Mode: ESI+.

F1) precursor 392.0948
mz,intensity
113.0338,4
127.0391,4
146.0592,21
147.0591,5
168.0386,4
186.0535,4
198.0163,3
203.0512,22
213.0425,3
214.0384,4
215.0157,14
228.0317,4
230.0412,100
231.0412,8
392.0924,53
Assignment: Unknown. Elutes at 35 s.

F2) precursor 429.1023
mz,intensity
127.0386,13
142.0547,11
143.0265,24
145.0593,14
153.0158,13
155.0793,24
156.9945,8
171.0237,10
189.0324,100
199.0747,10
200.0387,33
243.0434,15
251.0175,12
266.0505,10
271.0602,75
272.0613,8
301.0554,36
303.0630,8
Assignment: Unassigned. Elutes at 74 s.

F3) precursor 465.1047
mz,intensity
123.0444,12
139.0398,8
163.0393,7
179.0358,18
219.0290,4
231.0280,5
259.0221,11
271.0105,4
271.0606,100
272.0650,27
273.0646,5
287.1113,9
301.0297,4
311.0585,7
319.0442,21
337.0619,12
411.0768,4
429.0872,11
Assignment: Not annotated. Elutes at 108 s.

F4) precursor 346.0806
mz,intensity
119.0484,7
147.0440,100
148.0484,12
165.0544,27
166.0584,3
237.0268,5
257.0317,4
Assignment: No confident match or formula. Elutes at 127 s.

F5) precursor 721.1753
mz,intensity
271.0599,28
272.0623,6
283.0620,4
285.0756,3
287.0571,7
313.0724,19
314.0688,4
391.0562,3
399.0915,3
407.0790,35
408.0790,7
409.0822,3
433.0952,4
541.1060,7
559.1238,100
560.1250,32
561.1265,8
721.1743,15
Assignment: Not annotated. Elutes at 150 s.

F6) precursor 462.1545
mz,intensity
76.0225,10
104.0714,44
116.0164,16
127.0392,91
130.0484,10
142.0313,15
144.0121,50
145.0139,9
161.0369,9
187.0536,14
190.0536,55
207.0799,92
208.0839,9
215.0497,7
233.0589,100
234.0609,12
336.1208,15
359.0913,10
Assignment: Unknown. Elutes at 157 s.

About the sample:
Source given for the study: food metagenome
Acquired on: maXis
Material: food
Method: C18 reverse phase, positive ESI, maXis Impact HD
Study: GFOP - Food - Plate1-26;28
Accession: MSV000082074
